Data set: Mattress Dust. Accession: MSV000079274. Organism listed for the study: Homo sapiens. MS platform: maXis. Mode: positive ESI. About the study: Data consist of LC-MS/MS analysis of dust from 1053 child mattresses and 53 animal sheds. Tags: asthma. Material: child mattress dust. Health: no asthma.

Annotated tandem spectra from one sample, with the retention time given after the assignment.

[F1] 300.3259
[156.1749,7] [C10H22N+ loss of C9H20O]
[170.1903,6] [C11H24N+ loss of C8H18O]
[188.2012,52] [C11H26NO+ loss of C8H16]
[189.2024,4]
[300.3249,100] [C19H42NO+ (precursor)]
Result: Composition C19H42NO+; not identified further. It comes off at 7.1 min.

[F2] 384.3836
[100.0760,4] [C5H10NO+]
[116.0710,1]
[118.0843,1]
[226.2165,38] [C14H28NO+ loss of C10H22O]
[227.2204,7]
[228.2269,1]
[242.2121,1]
[244.2261,9] [C14H30NO2+ loss of C10H20]
[245.2296,3]
[246.2422,1]
[283.2629,2] [C18H35O2+ loss of C6H15N]
[284.2629,1]
[297.2773,12] [C19H37O2+ loss of C5H13N]
[298.2817,3]
[310.3096,1]
[324.3264,26] [C21H42NO+ loss of C3H8O]
[325.3291,8]
[384.3835,100] [C24H50NO2+ (precursor)]
Result: Composition C24H50NO2+; not identified further. It comes off at 8.3 min.

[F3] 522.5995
[270.3159,4] [C18H40N+]
[271.3195,1]
[298.3478,4] [C20H44N+]
[299.3493,1]
[520.5804,1]
[522.5997,100] [C36H76N+ (precursor)]
Result: Composition C36H76N+; not identified further. It comes off at 12.3 min.

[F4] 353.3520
[216.2313,5] [C13H30NO+ loss of C9H15N]
[309.3231,4] [C20H41N2+ loss of C2H4O]
[324.3243,4] [C21H42NO+ loss of CH3N]
[325.3263,2]
[335.3423,2] [C22H43N2+ loss of H2O]
[353.3521,100] [C22H45N2O+ (precursor)]
Result: Best ion formula, uncertain: C22H45N2O+. It comes off at 8.3 min.
Candidates, with the chance of each: 2-(2-heptadecyl-4,5-dihydroimidazol-1-yl)ethanol, CCCCCCCCCCCCCCCCCC1=NCCN1CCO as [M+H]+: 0.15 | CCCCCCCCCCCCCCCC1=NCC[N+]1(CC)CCO as [M]+: 0.03 | other: 0.82

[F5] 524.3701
[104.1053,10] [C5H14NO+]
[124.9995,5] [C2H6O4P+]
[184.0736,100]
[185.0759,7]
[341.3047,6] [C21H41O3+ loss of C5H14NO4P]
[506.3563,5] [C26H53NO6P+ loss of H2O]
[524.3693,14] [C26H55NO7P+ (precursor)]
Result: Composition C26H55NO7P+; not identified further. Likely class: Glycerophospholipids. It comes off at 8.7 min.

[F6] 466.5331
[214.2519,1] [C14H32N+]
[242.2844,4] [C16H36N+]
[243.2878,1]
[270.3147,5] [C18H40N+ loss of C14H28]
[271.3211,1]
[298.3470,2] [C20H44N+ loss of C12H24]
[466.5337,100] [C32H68N+ (precursor)]
Result: Composition C32H68N+; not identified further. Likely class: Organonitrogen compounds. It comes off at 11.3 min.

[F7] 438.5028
[186.2245,1]
[212.2387,1] [C14H30N+]
[214.2513,4] [C14H32N+]
[215.2541,2]
[242.2817,3] [C16H36N+ loss of C14H28]
[270.3153,4] [C18H40N+ loss of C12H24]
[271.3187,1]
[438.5027,100] [C30H64N+ (precursor)]
Result: Composition C30H64N+; not identified further. Likely class: Organonitrogen compounds. It comes off at 10.8 min.
Candidates for C30H64N [M]+, with the chance of each: dodecyl-hexadecyl-dimethylazanium, CCCCCCCCCCCCCCCC[N+](C)(C)CCCCCCCCCCCC: 0.30 | other: 0.70

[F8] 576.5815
[282.2782,18] [C18H36NO+]
[283.2831,2]
[295.3106,49] [C19H39N2+]
[296.3135,11]
[297.3155,1]
[576.5816,100] [C37H74N3O+ (precursor)]
Result: C37H74N3O+; most likely C37H74N3O as [M]+. No structure assigned. Likely class: Fatty Acyls. It comes off at 11.4 min.
Candidates, with the chance of each: CCCCCCCCCCCCCCCC(=O)NCC[N+]1(C)CCN=C1CCCCCCCCCCCCCCC as [M]+: 0.31 | CCCCCCCCCCCCCCCC(=O)NCC[N+]1(CC)CCN=C1CCCCCCCCCCCCCC as [M]+ (in silico): 0.07 | CCCCCCCCCCCCCCCCC1=NCCN1CCNC(=O)CCCCCCCCCCCCCCC as [M+H]+: 0.05 | other: 0.57
